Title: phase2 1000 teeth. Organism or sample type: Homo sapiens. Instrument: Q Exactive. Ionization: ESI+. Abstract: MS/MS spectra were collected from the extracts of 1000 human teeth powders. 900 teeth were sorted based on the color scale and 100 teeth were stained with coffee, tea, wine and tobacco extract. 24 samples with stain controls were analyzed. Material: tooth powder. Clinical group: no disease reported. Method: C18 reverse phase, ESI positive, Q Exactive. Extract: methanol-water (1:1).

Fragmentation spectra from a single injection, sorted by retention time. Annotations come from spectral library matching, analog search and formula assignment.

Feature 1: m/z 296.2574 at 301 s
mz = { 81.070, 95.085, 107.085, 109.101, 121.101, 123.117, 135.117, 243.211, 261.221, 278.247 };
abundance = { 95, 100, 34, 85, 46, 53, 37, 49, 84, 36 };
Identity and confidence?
Assigned ions: 95.085 C7H11+, 81.070 C6H9+. The ion is C18H34NO2+. Confidence 1.00.

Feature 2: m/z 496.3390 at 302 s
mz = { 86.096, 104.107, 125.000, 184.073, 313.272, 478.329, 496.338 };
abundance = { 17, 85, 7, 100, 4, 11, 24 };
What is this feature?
Fragment formulas: 184.073 C5H15NO4P+, 104.107 C5H14NO+, 86.096 C5H12N+. LPC 16:0, C24H50NO7P, [M+H]+; lysophosphatidylcholine by its class-specific fragments.

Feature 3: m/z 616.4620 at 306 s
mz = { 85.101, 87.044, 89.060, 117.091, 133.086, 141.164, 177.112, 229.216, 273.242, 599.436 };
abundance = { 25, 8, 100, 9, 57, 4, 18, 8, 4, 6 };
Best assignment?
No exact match. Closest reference: Polidocanol, CCCCCCCCCCCCOCCOCCOCCOCCOCCOCCOCCOCCOCCO ([M+NH4]+ 600.4681), shifted by +15.9949 (+O). Ion C30H66NO11+, neutral C30H62O11. Probably an extra oxygen (hydroxylated or oxidized form); the site is not known. The formula is firmer than the structure.

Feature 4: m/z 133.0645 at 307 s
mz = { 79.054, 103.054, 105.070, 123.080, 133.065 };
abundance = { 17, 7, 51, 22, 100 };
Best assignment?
The ion is C9H9O+. Class: Benzene and substituted derivatives. Confidence 1.00.

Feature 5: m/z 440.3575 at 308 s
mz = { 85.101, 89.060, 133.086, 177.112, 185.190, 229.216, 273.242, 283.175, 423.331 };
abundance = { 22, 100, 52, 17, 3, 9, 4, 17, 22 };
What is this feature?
Assigned ions: 423.331 C22H47O7+, 133.086 C6H13O3+, 89.060 C4H9O2+. C22H50NO7+; most likely C22H46O7 as [M+NH4]+. No structure assigned. Class: Organooxygen compounds. Confidence 1.00.
Ranked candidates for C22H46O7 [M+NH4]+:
- CCCCCCCCCCOCCOCCOCCOCCOCCOCCO, p=0.45
- CC(C)CCCCCCCOCCOCCOCCOCCOCCOCCO, p=0.06
- none of these, p=0.49

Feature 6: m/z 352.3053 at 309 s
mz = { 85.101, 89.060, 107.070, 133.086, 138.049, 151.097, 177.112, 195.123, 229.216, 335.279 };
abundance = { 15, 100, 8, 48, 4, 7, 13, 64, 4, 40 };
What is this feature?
C18H42NO5+; most likely C18H38O5 as [M+NH4]+. No structure assigned. Class: Organooxygen compounds. Confidence 0.99.
Ranked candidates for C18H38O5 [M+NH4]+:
- 2-[2-[2-(2-decoxyethoxy)ethoxy]ethoxy]ethanol, CCCCCCCCCCOCCOCCOCCOCCO, p=0.37
- 2-[2-[2-[2-(8-methylnonoxy)ethoxy]ethoxy]ethoxy]ethanol, CC(C)CCCCCCCOCCOCCOCCOCCO, p=0.05
- none of these, p=0.58

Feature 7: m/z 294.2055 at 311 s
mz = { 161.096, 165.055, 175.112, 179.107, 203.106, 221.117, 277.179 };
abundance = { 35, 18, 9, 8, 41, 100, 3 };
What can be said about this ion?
The ion is C17H28NO3+. Class: Benzene and substituted derivatives. Confidence 1.00.

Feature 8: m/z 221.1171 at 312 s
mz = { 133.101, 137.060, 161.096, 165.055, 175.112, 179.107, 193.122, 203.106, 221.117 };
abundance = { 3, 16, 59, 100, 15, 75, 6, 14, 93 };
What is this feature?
The ion is C13H17O3+. Confidence 1.00.

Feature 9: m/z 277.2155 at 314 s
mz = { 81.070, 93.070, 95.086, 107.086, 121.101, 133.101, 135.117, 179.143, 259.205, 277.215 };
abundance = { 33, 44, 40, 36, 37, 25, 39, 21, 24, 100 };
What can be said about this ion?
Main product ions: 95.086 C7H11+, 93.070 C7H9+. The ion is C18H29O2+. Confidence 1.00.

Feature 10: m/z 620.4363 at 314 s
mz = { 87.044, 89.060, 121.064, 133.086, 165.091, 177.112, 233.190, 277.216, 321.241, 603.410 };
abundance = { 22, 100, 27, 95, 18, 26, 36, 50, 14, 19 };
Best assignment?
Fragment formulas: 277.216 C18H29O2+, 233.190 C16H25O+, 177.112 C8H17O4+, 133.086 C6H13O3+, 121.064 C8H9O+, 89.060 C4H9O2+. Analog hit: Nonoxynol-9 | CCCCCCCCCc1ccc(OCCOCCOCCOCCOCCOCCOCCOCCOCCO)cc1 | [M+NH4]+ | delta -14.0157 | -CH2. So [M+NH4]+ of C32H58O10. Suggests one CH2 fewer (demethylated form or lower homolog). Treat the relationship as a lead only.

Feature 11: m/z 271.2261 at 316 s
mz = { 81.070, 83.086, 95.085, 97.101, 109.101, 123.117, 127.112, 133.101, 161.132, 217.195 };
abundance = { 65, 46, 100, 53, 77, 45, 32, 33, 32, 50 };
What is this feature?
C16H31O3+; most likely C16H30O3 as [M+H]+. No structure assigned. Confidence 0.89.

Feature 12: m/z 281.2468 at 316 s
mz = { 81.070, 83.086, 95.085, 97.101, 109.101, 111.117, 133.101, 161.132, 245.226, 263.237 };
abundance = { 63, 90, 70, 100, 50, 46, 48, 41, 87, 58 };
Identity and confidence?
Fragments: 245.226 C18H29+, 97.101 C7H13+, 95.085 C7H11+, 83.086 C6H11+. The ion is C18H33O2+. Class: Fatty Acyls. Confidence 1.00.

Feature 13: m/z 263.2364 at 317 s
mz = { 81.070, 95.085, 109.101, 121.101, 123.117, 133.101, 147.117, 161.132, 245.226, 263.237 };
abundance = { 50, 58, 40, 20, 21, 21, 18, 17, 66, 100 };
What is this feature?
The ion is C18H31O+. Class: Fatty Acyls. Confidence 1.00.

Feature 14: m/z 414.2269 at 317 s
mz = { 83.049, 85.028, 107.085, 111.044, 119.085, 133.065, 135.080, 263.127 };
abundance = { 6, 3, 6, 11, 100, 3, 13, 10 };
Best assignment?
Assigned ions: 263.127 C15H19O4+, 135.080 C9H11O+, 119.085 C9H11+, 111.044 C6H7O2+, 107.085 C8H11+, 83.049 C5H7O+. The ion is C24H32NO5+. Confidence 0.96.

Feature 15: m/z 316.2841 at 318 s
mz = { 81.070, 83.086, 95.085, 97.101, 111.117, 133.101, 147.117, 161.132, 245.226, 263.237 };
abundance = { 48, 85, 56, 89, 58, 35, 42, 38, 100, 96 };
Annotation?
The ion is C18H38NO3+. Confidence 1.00.
Ranked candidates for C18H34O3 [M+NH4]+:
- FA 18:1+1O, CCCCCCCCC1OC1CCCCCCCC(=O)O, p=0.50
- none of these, p=0.50

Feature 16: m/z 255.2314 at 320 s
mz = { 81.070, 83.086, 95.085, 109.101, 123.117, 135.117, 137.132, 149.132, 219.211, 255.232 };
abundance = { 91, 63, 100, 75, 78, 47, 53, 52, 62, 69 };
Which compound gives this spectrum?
The ion is C16H31O2+. Confidence 1.00.

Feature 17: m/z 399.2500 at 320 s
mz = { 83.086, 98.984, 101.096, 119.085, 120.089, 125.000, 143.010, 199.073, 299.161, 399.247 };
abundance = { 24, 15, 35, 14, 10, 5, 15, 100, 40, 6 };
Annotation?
Fragments: 299.161 C12H28O6P+, 199.073 C6H16O5P+, 143.010 C2H8O5P+, 101.096 C6H13O+, 98.984 H4O4P+, 83.086 C6H11+. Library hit: Tri(butoxyethyl)phosphate; C18H39O7P; [M+H]+; CCCCOCCOP(=O)(OCCOCCCC)OCCOCCCC. (Organic acids and derivatives / Organic phosphoric acids and derivatives)

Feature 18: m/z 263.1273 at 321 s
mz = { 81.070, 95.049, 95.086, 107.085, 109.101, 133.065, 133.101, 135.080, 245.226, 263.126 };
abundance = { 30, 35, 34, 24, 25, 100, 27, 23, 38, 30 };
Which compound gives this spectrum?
The ion is C15H19O4+. Confidence 1.00.

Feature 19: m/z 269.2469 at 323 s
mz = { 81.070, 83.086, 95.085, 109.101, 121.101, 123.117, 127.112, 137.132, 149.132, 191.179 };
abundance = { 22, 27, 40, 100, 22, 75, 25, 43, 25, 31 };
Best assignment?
C17H33O2+; most likely C17H32O2 as [M+H]+. No structure assigned. Confidence 0.83.

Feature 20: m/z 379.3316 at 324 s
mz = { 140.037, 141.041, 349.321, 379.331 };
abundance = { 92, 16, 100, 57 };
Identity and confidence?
Unknown.

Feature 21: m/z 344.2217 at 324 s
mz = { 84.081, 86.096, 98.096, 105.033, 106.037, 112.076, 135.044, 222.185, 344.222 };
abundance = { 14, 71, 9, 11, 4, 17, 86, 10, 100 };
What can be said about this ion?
Neutral formula C21H29NO3 ([M+H]+); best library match Piperolein B, SMILES O=C(CCCCCCC=Cc1ccc2c(c1)OCO2)N1CCCCC1. Compound class: Benzodioxoles.

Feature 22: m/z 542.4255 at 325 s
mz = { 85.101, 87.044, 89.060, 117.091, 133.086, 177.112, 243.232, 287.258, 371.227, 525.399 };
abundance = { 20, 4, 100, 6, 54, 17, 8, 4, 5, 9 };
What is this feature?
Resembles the [M+NH4]+ spectrum of Polidocanol (CCCCCCCCCCCCOCCOCCOCCOCCOCCOCCOCCOCCOCCO, m/z 600.4681); the precursor differs by -C3H6O. Ion C27H60NO9+, neutral C27H56O9. Treat the relationship as a lead only.

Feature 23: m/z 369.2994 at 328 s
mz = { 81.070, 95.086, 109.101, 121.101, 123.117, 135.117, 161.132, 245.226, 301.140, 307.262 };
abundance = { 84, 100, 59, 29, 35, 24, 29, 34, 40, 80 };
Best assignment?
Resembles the [M+H]+ spectrum of MG 18:2 (m/z 355.2843); the precursor differs by +CH2. That gives C22H40O4 ([M+H]+). Reads as one more CH2 (methylated form or homolog). The scaffold is a hypothesis.

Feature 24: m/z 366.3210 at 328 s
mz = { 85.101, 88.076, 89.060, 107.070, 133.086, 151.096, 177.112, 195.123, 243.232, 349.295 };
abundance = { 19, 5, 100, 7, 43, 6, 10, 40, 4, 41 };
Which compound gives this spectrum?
Assigned ions: 349.295 C19H41O5+, 195.123 C8H19O5+, 151.096 C6H15O4+, 107.070 C4H11O3+, 85.101 C6H13+. C19H44NO5+; most likely C19H40O5 as [M+NH4]+. No structure assigned. Class: Organooxygen compounds. Confidence 0.99.
Ranked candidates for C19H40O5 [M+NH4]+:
- 2-[2-[2-(2-undecoxyethoxy)ethoxy]ethoxy]ethanol, CCCCCCCCCCCOCCOCCOCCOCCO, p=0.49
- none of these, p=0.51

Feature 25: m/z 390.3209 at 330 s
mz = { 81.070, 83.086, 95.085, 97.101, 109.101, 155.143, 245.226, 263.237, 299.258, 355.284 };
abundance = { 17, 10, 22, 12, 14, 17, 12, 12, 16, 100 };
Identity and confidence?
Fragments: 355.284 C21H39O4+, 155.143 C10H19O+, 95.085 C7H11+, 81.070 C6H9+. The ion is C21H44NO5+. Confidence 1.00.

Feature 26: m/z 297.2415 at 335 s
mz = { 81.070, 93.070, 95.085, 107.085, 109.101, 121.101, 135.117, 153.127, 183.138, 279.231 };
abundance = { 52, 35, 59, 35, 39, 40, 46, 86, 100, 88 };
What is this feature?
Main product ions: 279.231 C18H31O2+, 183.138 C11H19O2+, 153.127 C10H17O+. C18H33O3+; most likely C18H32O3 as [M+H]+. No structure assigned. Confidence 0.82.

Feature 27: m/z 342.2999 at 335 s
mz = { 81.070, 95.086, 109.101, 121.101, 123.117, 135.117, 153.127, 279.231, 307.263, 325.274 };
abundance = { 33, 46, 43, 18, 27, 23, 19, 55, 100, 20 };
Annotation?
C20H40NO3+; most likely C20H36O3 as [M+NH4]+. No structure assigned. Confidence 0.88.

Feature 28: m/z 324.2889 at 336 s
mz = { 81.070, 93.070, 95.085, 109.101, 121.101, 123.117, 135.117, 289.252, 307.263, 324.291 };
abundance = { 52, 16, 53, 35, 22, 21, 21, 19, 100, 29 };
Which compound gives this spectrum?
The ion is C20H38NO2+. Confidence 1.00.

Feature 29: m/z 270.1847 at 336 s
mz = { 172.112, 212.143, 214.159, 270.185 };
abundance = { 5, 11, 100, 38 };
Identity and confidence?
C18H24NO+; most likely C18H23NO as [M+H]+. No structure assigned. Class: Indoles and derivatives. Confidence 0.88.

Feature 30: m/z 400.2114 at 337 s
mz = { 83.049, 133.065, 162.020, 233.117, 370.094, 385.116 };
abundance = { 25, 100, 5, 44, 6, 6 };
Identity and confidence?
C23H30NO5+; most likely C23H26O5 as [M+NH4]+. No structure assigned. Class: Benzene and substituted derivatives. Confidence 0.93.

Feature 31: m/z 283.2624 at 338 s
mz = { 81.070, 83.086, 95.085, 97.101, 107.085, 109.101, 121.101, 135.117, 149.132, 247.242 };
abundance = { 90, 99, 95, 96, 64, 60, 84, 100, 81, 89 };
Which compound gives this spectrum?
Fragment formulas: 135.117 C10H15+, 97.101 C7H13+, 83.086 C6H11+. The ion is C18H35O2+. Confidence 1.00.

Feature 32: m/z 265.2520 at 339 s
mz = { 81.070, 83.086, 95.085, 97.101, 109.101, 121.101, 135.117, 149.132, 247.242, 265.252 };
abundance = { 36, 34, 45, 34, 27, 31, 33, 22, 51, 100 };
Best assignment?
Fragments: 247.242 C18H31+, 95.085 C7H11+, 83.086 C6H11+, 81.070 C6H9+. The ion is C18H33O+. Class: Fatty Acyls. Confidence 1.00.

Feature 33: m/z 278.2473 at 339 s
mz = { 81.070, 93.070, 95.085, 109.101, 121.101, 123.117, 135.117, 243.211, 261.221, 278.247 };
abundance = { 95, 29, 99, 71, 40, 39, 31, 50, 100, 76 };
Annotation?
Peaks explained: 261.221 C18H29O+, 243.211 C18H27+, 121.101 C9H13+, 109.101 C8H13+, 95.085 C7H11+, 81.070 C6H9+. The ion is C18H32NO+. Confidence 0.96.

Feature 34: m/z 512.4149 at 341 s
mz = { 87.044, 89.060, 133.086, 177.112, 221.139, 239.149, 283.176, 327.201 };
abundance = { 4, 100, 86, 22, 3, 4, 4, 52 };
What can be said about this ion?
C26H58NO8+; most likely C26H54O8 as [M+NH4]+. No structure assigned. Class: Organooxygen compounds. Confidence 0.96.
Ranked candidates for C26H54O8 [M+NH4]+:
- Dodecylheptaglycol, CCCCCCCCCCCCOCCOCCOCCOCCOCCOCCOCCO, p=0.30
- CCCCCCCCCCC(C)OCCOCCOCCOCCOCCOCCOCCO (in silico), p=0.05
- none of these, p=0.65

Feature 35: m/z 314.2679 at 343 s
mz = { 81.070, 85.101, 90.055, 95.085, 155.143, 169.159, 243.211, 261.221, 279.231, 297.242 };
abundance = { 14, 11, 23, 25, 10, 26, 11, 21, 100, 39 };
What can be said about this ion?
The ion is C18H36NO3+. Confidence 1.00.

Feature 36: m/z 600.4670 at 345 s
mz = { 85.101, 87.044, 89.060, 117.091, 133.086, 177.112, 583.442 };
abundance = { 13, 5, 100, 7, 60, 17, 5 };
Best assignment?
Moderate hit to Polidocanol, CCCCCCCCCCCCOCCOCCOCCOCCOCCOCCOCCOCCOCCO; C30H62O10 as [M+NH4]+. The formula is firmer than the structure. Chain isomers are possible. (Organooxygen compounds)

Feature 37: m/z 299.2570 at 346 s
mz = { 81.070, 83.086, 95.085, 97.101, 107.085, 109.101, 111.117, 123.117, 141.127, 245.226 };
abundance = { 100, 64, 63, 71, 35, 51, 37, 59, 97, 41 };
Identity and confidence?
The ion is C18H35O3+. Confidence 1.00.

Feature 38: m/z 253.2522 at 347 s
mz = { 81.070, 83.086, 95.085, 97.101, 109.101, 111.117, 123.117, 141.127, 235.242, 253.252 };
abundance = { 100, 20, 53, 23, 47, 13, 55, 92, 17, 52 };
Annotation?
Assigned ions: 141.127 C9H17O+, 123.117 C9H15+, 95.085 C7H11+, 81.070 C6H9+. The ion is C17H33O+. Confidence 1.00.
